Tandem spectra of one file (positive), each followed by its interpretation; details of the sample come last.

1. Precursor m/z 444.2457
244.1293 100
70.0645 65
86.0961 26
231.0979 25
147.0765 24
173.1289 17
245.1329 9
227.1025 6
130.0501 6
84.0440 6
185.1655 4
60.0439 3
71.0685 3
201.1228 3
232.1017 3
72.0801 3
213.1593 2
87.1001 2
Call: Likely formula C19H33N5O7 ([M+H]+, ion C19H34N5O7+). (p = 0.99). Observed at 6.5 min.
Fragment ions: 70.0645 C4H8N+ | 84.0440 C4H6NO+ | 86.0961 C5H12N+ | 130.0501 C5H8NO3+ | 147.0765 C5H11N2O3+ | 173.1289 C8H17N2O2+ | 185.1655 C10H21N2O+ | 227.1025 C10H15N2O4+ | 231.0979 C9H15N2O5+ | 244.1293 C10H18N3O4+

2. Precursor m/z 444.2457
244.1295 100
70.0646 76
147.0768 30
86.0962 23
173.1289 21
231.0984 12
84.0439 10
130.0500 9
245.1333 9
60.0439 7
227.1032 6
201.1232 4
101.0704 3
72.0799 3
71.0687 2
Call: Likely formula C19H33N5O7 ([M+H]+, ion C19H34N5O7+). (p = 0.99). Observed at 6.5 min.
Fragment ions: 60.0439 C2H6NO+ | 70.0646 C4H8N+ | 84.0439 C4H6NO+ | 86.0962 C5H12N+ | 130.0500 C5H8NO3+ | 147.0768 C5H11N2O3+ | 173.1289 C8H17N2O2+ | 201.1232 C9H17N2O3+ | 227.1032 C10H15N2O4+ | 231.0984 C9H15N2O5+ | 244.1295 C10H18N3O4+

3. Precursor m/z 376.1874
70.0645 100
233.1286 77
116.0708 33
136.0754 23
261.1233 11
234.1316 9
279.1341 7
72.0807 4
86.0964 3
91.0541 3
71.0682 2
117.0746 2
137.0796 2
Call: Likely formula C19H25N3O5 ([M+H]+, ion C19H26N3O5+). (p = 0.99). Observed at 6.5 min.
Fragment ions: 70.0645 C4H8N+ | 72.0807 C4H10N+ | 116.0708 C5H10NO2+ | 136.0754 C8H10NO+ | 233.1286 C13H17N2O2+ | 261.1233 C14H17N2O3+ | 279.1341 C14H19N2O4+ loss of C5H7NO
Ranked candidates for C19H25N3O5 [M+H]+: Pro-Tyr-Pro, O=C(NC(Cc1ccc(O)cc1)C(=O)N1CCCC1C(=O)O)C1CCCN1 46% | Tyr-Pro-Pro, NC(Cc1ccc(O)cc1)C(=O)N1CCCC1C(=O)N1CCCC1C(=O)O 6% | not listed 48%

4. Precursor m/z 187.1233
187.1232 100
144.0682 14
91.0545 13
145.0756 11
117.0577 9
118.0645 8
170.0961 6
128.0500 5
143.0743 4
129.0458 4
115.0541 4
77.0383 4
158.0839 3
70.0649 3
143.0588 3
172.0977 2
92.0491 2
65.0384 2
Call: Likely formula C12H14N2 ([M+H]+, ion C12H15N2+). (p = 0.83). Observed at 6.5 min.
Fragment ions: 65.0384 C5H5+ | 70.0649 C4H8N+ | 77.0383 C6H5+ | 91.0545 C7H7+ loss of C5H8N2 | 92.0491 C6H6N+ loss of C6H9N | 115.0541 C9H7+ loss of C3H8N2 | 117.0577 C8H7N+• | 118.0645 C8H8N+ loss of C4H7N | 128.0500 C9H6N+ loss of C3H9N | 129.0458 C8H5N2+ loss of C4H10 | 144.0682 C9H8N2+• | 145.0756 C9H9N2+ loss of C3H6 | 158.0839 C10H10N2+• | 170.0961 C12H12N+ loss of NH3 | 187.1232 C12H15N2+ (precursor)

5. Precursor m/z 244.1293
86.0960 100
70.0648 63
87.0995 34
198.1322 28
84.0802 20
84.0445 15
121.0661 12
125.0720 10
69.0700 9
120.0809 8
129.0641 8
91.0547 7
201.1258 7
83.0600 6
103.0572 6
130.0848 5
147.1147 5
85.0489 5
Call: Likely formula C10H17N3O4 ([M+H]+, ion C10H18N3O4+). (p = 0.93). Observed at 6.5 min.
Fragment ions: 69.0700 C5H9+ | 70.0648 C4H8N+ | 83.0600 C4H7N2+ | 84.0445 C4H6NO+ | 84.0802 C5H10N+ | 86.0960 C5H12N+ | 91.0547 C7H7+ | 120.0809 C8H10N+ | 125.0720 C6H9N2O+

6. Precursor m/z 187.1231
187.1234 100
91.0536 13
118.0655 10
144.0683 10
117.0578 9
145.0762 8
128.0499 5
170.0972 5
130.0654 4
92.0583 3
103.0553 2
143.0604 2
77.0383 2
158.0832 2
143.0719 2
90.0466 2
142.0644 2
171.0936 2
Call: Likely formula C12H14N2 ([M+H]+, ion C12H15N2+). (p = 0.83). Observed at 6.5 min.
Fragment ions: 77.0383 C6H5+ | 90.0466 C7H6+• | 91.0536 C7H7+ loss of C5H8N2 | 103.0553 C8H7+ loss of C4H8N2 | 117.0578 C8H7N+• | 118.0655 C8H8N+ loss of C4H7N | 128.0499 C9H6N+ loss of C3H9N | 130.0654 C9H8N+ loss of C3H7N | 142.0644 C10H8N+ loss of C2H7N | 143.0604 C9H7N2+ loss of C3H8 | 144.0683 C9H8N2+• | 145.0762 C9H9N2+ loss of C3H6 | 158.0832 C10H10N2+• | 170.0972 C12H12N+ loss of NH3 | 187.1234 C12H15N2+ (precursor)

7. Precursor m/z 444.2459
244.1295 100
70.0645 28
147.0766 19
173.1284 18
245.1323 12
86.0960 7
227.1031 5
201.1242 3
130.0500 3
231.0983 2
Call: Likely formula C19H33N5O7 ([M+H]+, ion C19H34N5O7+). (p = 0.97). Observed at 6.5 min.
Fragment ions: 70.0645 C4H8N+ | 86.0960 C5H12N+ | 147.0766 C5H11N2O3+ | 173.1284 C8H17N2O2+ | 227.1031 C10H15N2O4+ | 244.1295 C10H18N3O4+
Ranked candidates for C19H33N5O7 [M+H]+: CCC(C)C(NC(=O)C(N)CO)C(=O)N1CCCC1C(=O)NC(CCC(N)=O)C(=O)O (in silico) 13% | CC(C)CC(NC(=O)C(N)CO)C(=O)N1CCCC1C(=O)NC(CCC(N)=O)C(=O)O (in silico) 6% | not listed 81%

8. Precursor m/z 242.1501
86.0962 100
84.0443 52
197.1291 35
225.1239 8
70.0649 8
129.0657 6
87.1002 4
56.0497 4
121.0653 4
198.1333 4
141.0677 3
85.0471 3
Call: The ion is C11H20N3O3+. Class: Carboxylic acids and derivatives. (p = 0.99). Observed at 6.5 min.
Fragment ions: 56.0497 C3H6N+ | 70.0649 C4H8N+ | 84.0443 C4H6NO+ | 86.0962 C5H12N+ | 129.0657 C5H9N2O2+ | 197.1291 C10H17N2O2+ loss of CH3NO | 225.1239 C11H17N2O3+ loss of NH3

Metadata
Organism: Pseudomonas aeruginosa
Mass spectrometer: timsTOF Pro
Medium: LB medium
Material: bacterial cell pellet
Strain: isolate CH2690
Method: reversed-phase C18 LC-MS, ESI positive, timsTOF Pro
Time: grown to OD600 about 2
Extract: methanol
Dataset: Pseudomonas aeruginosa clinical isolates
Tags: Pseudomonas aeruginosa
